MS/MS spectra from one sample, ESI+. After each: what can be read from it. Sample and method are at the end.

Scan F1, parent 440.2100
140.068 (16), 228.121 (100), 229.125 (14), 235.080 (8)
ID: No confident match or formula. Observed at 41 s.

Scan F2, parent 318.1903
69.070 (16, C5H9+), 85.028 (48, C4H5O2+), 97.065 (18, C6H9O+), 115.075 (52, C6H11O2+), 121.065 (16, C8H9O+), 126.091 (15, C7H12NO+), 145.050 (9, C6H9O4+), 149.060 (21, C9H9O2+), 150.064 (15), 151.065 (16), 157.086 (17, C8H13O3+), 201.124 (18), 259.115 (53), 318.191 (100, C15H28NO6+ precursor)
ID: Lipid: CAR 8:1;O2 (C15H27NO6, [M+H]+). The places of the oxygens and of any double bond are not determined. Observed at 42 s.

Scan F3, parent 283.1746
73.029 (11), 87.044 (8, C4H7O2+), 89.060 (100, C4H9O2+ (*CCOCCO)), 114.066 (5), 133.086 (49, C6H13O3+ (*CCOCCOCCO)), 177.112 (7, C8H17O4+ (*CCOCCOCCOCCO)), 239.149 (27, C10H23O6+), 283.174 (7, C12H27O7+ precursor)
ID: C12H26O7, seen as [M+H]+. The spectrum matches Hexaethylene glycol, OCCOCCOCCOCCOCCOCCO (MSI level 2). A positional isomer or stereoisomer could give the same spectrum. Observed at 55 s.

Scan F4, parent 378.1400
85.029 (9, C4H5O2+), 95.049 (6, C6H7O+), 123.044 (14, C7H7O2+), 140.047 (39, C7H8O3+•), 155.070 (68, C8H11O3+), 180.088 (4, C6H14NO5+), 181.049 (8, C9H9O4+), 199.060 (100, C9H11O5+), 200.063 (11)
ID: Glucosyringic acid, COc1cc(C(=O)O)cc(OC)c1OC1OC(CO)C(O)C(O)C1O or a close isomer (C15H20O10, [M+NH4]+). (p = 0.94). Observed at 63 s.
Chance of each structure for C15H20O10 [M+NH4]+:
  Glucosyringic acid, COc1cc(C(=O)O)cc(OC)c1OC1OC(CO)C(O)C(O)C1O: 0.40
  Benzoic acid + 1O, 2MeO, O-Hex, COc1cc(C(=O)OC2OC(CO)C(O)C(O)C2O)cc(OC)c1O: 0.12
  not listed: 0.48

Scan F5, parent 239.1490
59.050 (16, C3H7O+), 73.029 (17, C3H5O2+), 89.060 (100, C4H9O2+), 105.034 (35, C7H5O+), 133.086 (40, C6H13O3+), 151.097 (4, C6H15O4+), 163.076 (30), 177.112 (5, C8H17O4+), 195.123 (26, C8H19O5+), 239.150 (7, C10H23O6+ precursor)
ID: Composition C10H23O6+; not identified further. Class: Organooxygen compounds. May be an in-source fragment. (p = 1.00). Observed at 53 s.

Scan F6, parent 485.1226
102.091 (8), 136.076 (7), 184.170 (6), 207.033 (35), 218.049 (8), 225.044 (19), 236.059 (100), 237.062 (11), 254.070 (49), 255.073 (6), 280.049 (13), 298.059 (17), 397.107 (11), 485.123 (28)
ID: No confident match or formula. Observed at 75 s.

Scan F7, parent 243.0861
85.029 (57, C4H5O2+), 123.044 (12, C7H7O2+), 137.060 (15, C8H9O2+), 140.047 (57, C7H8O3+•), 155.070 (100, C8H11O3+), 165.055 (21, C9H9O3+), 179.070 (11, C10H11O3+), 181.050 (62, C9H9O4+), 185.081 (18, C9H13O4+), 193.049 (28, C10H9O4+), 195.065 (13, C10H11O4+), 207.065 (26, C11H11O4+), 225.076 (16, C11H13O5+), 243.086 (15, C11H15O6+ precursor)
ID: Likely formula C11H14O6 ([M+H]+, ion C11H15O6+). (p = 0.97). Observed at 82 s.
Chance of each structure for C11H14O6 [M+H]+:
  2,3-dihydroxy-1-(4-hydroxy-3,5-dimethoxyphenyl)propan-1-one, COc1cc(C(=O)C(O)CO)cc(OC)c1O: 0.44
  not listed: 0.56

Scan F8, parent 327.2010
73.029 (10, C3H5O2+), 87.044 (6, C4H7O2+), 89.060 (100, C4H9O2+), 133.086 (59, C6H13O3+), 177.112 (14, C8H17O4+), 266.148 (8), 283.175 (21, C12H27O7+), 327.197 (6)
ID: Composition C14H31O8+; not identified further. (p = 1.00). Observed at 59 s.

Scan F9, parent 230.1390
61.040 (17), 70.065 (13, C4H8N+), 72.081 (78, C4H10N+), 84.045 (65, C4H6NO+), 86.097 (60, C5H12N+), 97.065 (48, C6H9O+), 116.071 (100, C5H10NO2+), 118.086 (57, C5H12NO2+), 133.101 (10, C10H13+), 139.075 (14, C8H11O2+), 151.076 (14, C9H11O2+), 169.086 (12, C9H13O3+), 183.113 (89), 184.116 (11)
ID: Likely formula C11H19NO4 ([M+H]+, ion C11H20NO4+). (p = 0.92). Observed at 68 s.
Chance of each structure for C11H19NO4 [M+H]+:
  3-methyl-2-(5-oxohexanoylamino)butanoic acid, CC(=O)CCCC(=O)NC(C(=O)O)C(C)C: 0.11
  not listed: 0.89

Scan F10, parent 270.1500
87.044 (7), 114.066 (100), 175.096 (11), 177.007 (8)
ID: Unknown. Observed at 46 s.

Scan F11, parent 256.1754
89.060 (100, C4H9O2+ (*CCOCCO)), 90.063 (5), 133.086 (63, C6H13O3+ (*CCOCCOCCO)), 134.089 (4), 140.068 (6), 151.097 (5, C6H15O4+ (*OCCOCCOCCO)), 177.112 (9, C8H17O4+ (*CCOCCOCCOCCO)), 239.149 (63, C10H23O6+), 240.152 (8)
ID: [M+NH4]+ of C10H22O6: pentaethylene glycol, OCCOCCOCCOCCOCCO. Class: Organooxygen compounds. (p = 0.91). Observed at 72 s.
Chance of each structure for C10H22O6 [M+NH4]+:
  pentaethylene glycol, OCCOCCOCCOCCOCCO: 0.91
  not listed: 0.09

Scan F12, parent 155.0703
67.055 (34, C5H7+), 72.937 (21), 81.070 (71, C6H9+), 83.049 (17, C5H7O+), 95.049 (31, C6H7O+), 97.065 (100, C6H9O+), 99.044 (14, C5H7O2+), 109.065 (50, C7H9O+), 111.044 (69, C6H7O2+), 113.964 (50), 127.075 (22, C7H11O2+), 131.974 (17), 137.060 (30, C8H9O2+), 155.070 (33, C8H11O3+ precursor)
ID: Composition C8H11O3+; not identified further. (p = 1.00). Observed at 82 s.

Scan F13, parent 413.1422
140.068 (13), 142.872 (1), 150.928 (1), 183.099 (2, C8H16NaO3+), 185.043 (4, C6H10NaO5+), 189.052 (6, C9H10NaO3+), 235.056 (1, C10H12NaO5+), 250.082 (9, C11H15NaO5+•), 251.088 (17, C11H16NaO5+), 252.092 (1), 253.106 (1), 278.029 (1), 304.152 (1), 413.142 (100, C17H26NaO10+ precursor)
ID: Likely formula C17H26O10 ([M+Na]+, ion C17H26NaO10+). (p = 0.97). Observed at 60 s.
Chance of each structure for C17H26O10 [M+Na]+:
  COc1cc(CC(O)CO)cc(OC)c1OC1OC(CO)C(O)C(O)C1O: 0.48
  not listed: 0.52

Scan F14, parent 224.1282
58.066 (35, C3H8N+), 60.081 (9, C3H10N+), 73.029 (66, C3H5O2+), 89.060 (30), 93.070 (25, C7H9+), 111.080 (11, C7H11O+), 113.964 (13), 114.066 (16), 121.065 (17, C8H9O+), 155.975 (20), 165.055 (44, C9H9O3+), 177.956 (9), 200.973 (18), 224.128 (100, C12H18NO3+ precursor)
ID: Composition C12H18NO3+; not identified further. (p = 0.99). Observed at 40 s.

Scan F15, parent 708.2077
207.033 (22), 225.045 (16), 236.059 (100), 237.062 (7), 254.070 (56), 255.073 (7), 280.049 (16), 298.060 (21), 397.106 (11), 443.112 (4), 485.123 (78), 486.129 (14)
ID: Not annotated. Observed at 75 s.

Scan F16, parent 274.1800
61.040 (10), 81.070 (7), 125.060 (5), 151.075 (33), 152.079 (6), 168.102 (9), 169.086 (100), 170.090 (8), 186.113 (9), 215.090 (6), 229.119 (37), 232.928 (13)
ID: No annotation. Observed at 52 s.

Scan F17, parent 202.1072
83.049 (19, C5H7O+), 101.060 (32, C5H9O2+), 102.055 (30), 111.044 (49, C6H7O2+), 113.060 (14, C6H9O2+), 121.065 (23, C8H9O+), 125.060 (79, C7H9O2+), 129.055 (30, C6H9O3+), 139.075 (28, C8H11O2+), 149.060 (29, C9H9O2+), 167.070 (62, C9H11O3+), 185.081 (100, C9H13O4+), 186.085 (15), 202.108 (14, C9H16NO4+ precursor)
ID: Composition C9H16NO4+; not identified further. (p = 0.99). Observed at 67 s.

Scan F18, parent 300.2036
87.044 (11, C4H7O2+), 89.060 (100, C4H9O2+ (*CCOCCO)), 133.086 (47, C6H13O3+ (*CCOCCOCCO)), 157.083 (5), 177.112 (15), 283.175 (40, C12H27O7+)
ID: [M+NH4]+ of C12H26O7: Hexaethylene glycol, OCCOCCOCCOCCOCCOCCO. Class: Organooxygen compounds. (p = 0.91). Observed at 42 s.
Chance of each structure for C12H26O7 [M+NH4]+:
  Hexaethylene glycol, OCCOCCOCCOCCOCCOCCO: 0.91
  not listed: 0.09

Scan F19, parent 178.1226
58.066 (17, C3H8N+), 73.029 (7), 91.054 (14, C7H7+), 119.049 (49, C8H7O+), 120.052 (4), 136.076 (74, C8H10NO+), 137.079 (7), 149.012 (6), 178.123 (100, C11H16NO+ precursor)
ID: Composition C11H16NO+; not identified further. (p = 1.00). Observed at 82 s.
Chance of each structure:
  Deterenol, CC(C)NCC(O)c1ccc(O)cc1 as [M+H-H2O]+: 0.16
  trimethyl(phenacyl)azanium, C[N+](C)(C)CC(=O)c1ccccc1 as [M]+: 0.09
  not listed: 0.75

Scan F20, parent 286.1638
57.070 (9, C4H9+), 81.070 (10, C6H9+), 89.060 (11, C4H9O2+), 95.086 (8, C7H11+), 107.086 (31, C8H11+), 109.101 (10, C8H13+), 124.112 (9, C8H14N+), 166.123 (13, C10H16NO+), 167.071 (8, C9H11O3+), 169.050 (13, C8H9O4+), 240.153 (9), 268.153 (67, C14H22NO4+), 269.155 (12), 286.164 (100, C14H24NO5+ precursor)
ID: Likely formula C14H23NO5 ([M+H]+, ion C14H24NO5+). (p = 0.73). Observed at 53 s.

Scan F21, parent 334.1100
137.060 (5, C8H9O2+), 149.060 (31, C9H9O2+), 150.063 (30), 202.070 (100, C7H9N5NaO+), 203.073 (6), 334.112 (38, C12H17N5NaO5+ precursor)
ID: Likely formula C12H17N5O5 ([M+Na]+, ion C12H17N5NaO5+). (p = 0.92). Observed at 40 s.
Chance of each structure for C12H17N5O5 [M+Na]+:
  N2,N2-Dimethylguanosine, CN(C)c1nc2c(ncn2C2OC(CO)C(O)C2O)c(=O)[nH]1: 0.30
  CCNc1nc2c(ncn2C2OC(CO)C(O)C2O)c(=O)[nH]1: 0.04
  not listed: 0.66

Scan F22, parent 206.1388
58.066 (12, C3H8N+), 74.024 (10, C2H4NO2+), 76.076 (100, C3H10NO+), 85.065 (5, C5H9O+), 95.049 (5, C6H7O+), 102.055 (24, C4H8NO2+ (*C(=O)NCCCO)), 103.075 (6, C5H11O2+ (*C(O)C(C)(C)CO)), 170.118 (16, C9H16NO2+), 188.128 (35, C9H18NO3+), 206.139 (70, C9H20NO4+ precursor)
ID: C9H19NO4, seen as [M+H]+. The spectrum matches Dexpanthenol, CC(C)(CO)C(O)C(=O)NCCCO (MSI level 2). Isomers are not excluded. Observed at 40 s.

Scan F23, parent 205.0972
118.065 (6, C8H8N+), 132.081 (4, C9H10N+), 144.081 (11, C10H10N+), 146.060 (71, C9H8NO+), 147.064 (7), 159.092 (8, C10H11N2+), 188.071 (100, C11H10NO2+), 189.074 (14)
ID: Level 2: Tryptophan | C11H12N2O2 | [M+H]+ | NC(Cc1c[nH]c2ccccc12)C(=O)O Could also be O=C(O)CNCc1c[nH]c2ccccc12. Observed at 61 s.

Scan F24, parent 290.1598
60.081 (23, C3H10N+), 85.029 (72, C4H5O2+), 85.065 (20, C5H9O+), 101.060 (14, C5H9O2+), 111.044 (40, C6H7O2+), 129.055 (27, C6H9O3+), 167.107 (34, C10H15O2+), 181.097 (40), 185.000 (33), 213.076 (17, C10H13O5+), 229.026 (59), 231.086 (21, C10H15O6+), 245.095 (14), 290.159 (100, C13H24NO6+ precursor)
ID: [M+H]+ of CAR 6:1;O2, C13H23NO6 (rule-based lipid annotation). The places of the oxygens and of any double bond are not determined. Observed at 35 s.

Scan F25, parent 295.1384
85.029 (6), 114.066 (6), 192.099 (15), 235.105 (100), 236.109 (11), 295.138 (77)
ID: Not annotated. Observed at 83 s.

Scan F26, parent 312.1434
73.029 (29, C3H5O2+), 89.060 (25, C4H9O2+), 91.054 (12, C7H7+), 120.081 (36, C8H10N+), 130.066 (15, C9H8N+), 132.081 (18, C9H10N+), 133.086 (13, C6H13O3+), 145.074 (26), 248.128 (69, C14H18NO3+), 249.132 (11), 276.122 (84, C15H18NO4+), 277.125 (14), 294.133 (100, C15H20NO5+), 295.137 (19)
ID: Likely formula C15H21NO6 ([M+H]+, ion C15H22NO6+). (p = 0.98). Observed at 57 s.
Chance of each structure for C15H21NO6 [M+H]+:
  CC1OC(O)(CNC(Cc2ccccc2)C(=O)O)C(O)C1O (in silico): 0.13
  not listed: 0.87

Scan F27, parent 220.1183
84.960 (17), 87.044 (34, C4H7O2+), 90.977 (27), 101.023 (8, C4H5O3+), 121.065 (22, C8H9O+), 125.060 (14, C7H9O2+), 139.075 (26, C8H11O2+), 143.070 (32, C7H11O3+), 149.060 (22, C9H9O2+), 167.070 (36, C9H11O3+), 185.081 (100, C9H13O4+), 186.085 (12), 201.043 (16), 203.091 (14, C9H15O5+)
ID: Likely formula C9H14O5 ([M+NH4]+, ion C9H18NO5+). (p = 0.98). Observed at 49 s.

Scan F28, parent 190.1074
81.070 (10, C6H9+), 93.070 (4, C7H9+), 109.065 (15, C7H9O+), 111.044 (10, C6H7O2+), 127.075 (14, C7H11O2+), 137.060 (85, C8H9O2+), 138.063 (10), 147.117 (4), 155.070 (40, C8H11O3+), 167.977 (7), 173.081 (100, C8H13O4+), 174.084 (9)
ID: Composition C8H16NO4+; not identified further. (p = 1.00). Observed at 81 s.

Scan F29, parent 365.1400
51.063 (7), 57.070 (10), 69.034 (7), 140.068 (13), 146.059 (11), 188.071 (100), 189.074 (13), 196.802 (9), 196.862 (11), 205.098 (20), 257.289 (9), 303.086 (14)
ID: Not annotated. Observed at 64 s.

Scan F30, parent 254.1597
81.070 (6, C6H9+), 87.044 (100, C4H7O2+), 89.060 (12, C4H9O2+), 114.066 (62), 123.056 (13), 131.070 (14, C6H11O3+), 163.097 (13, C7H15O4+), 193.095 (33), 195.100 (6), 209.102 (16, C8H17O6+), 213.923 (16), 219.123 (15, C10H19O5+), 237.125 (19), 237.161 (20)
ID: Composition C10H24NO6+; not identified further. (p = 0.97). Observed at 36 s.

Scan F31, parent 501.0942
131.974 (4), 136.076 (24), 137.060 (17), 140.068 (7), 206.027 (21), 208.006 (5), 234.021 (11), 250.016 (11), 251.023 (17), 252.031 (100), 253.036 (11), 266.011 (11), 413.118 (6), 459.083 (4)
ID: Unassigned. Observed at 76 s.

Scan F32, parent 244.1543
83.049 (18, C5H7O+), 85.029 (100, C4H5O2+), 123.044 (11, C7H7O2+), 137.060 (12), 140.047 (44, C7H8O3+•), 155.070 (75, C8H11O3+), 156.074 (11), 165.055 (12), 181.049 (43), 185.081 (29, C9H13O4+), 193.050 (20), 207.065 (20), 225.076 (10), 244.154 (32, C12H22NO4+ precursor)
ID: [M+H]+ of CAR 5:1, C12H21NO4 (rule-based lipid annotation). Observed at 83 s.

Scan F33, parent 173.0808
81.070 (45, C6H9+), 93.070 (7, C7H9+), 97.065 (13, C6H9O+), 109.065 (66, C7H9O+), 111.044 (25, C6H7O2+), 122.019 (8), 127.075 (31, C7H11O2+), 137.060 (100, C8H9O2+), 138.063 (11), 148.977 (10), 150.014 (15), 155.070 (19, C8H11O3+), 155.106 (5), 173.080 (17, C8H13O4+ precursor)
ID: Composition C8H13O4+; not identified further. (p = 1.00). Observed at 81 s.

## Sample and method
Source: Homo sapiens
Acquired on: Q Exactive
Material: feces
Time: day 4
Extract: ethanol-water (9:1)
Method: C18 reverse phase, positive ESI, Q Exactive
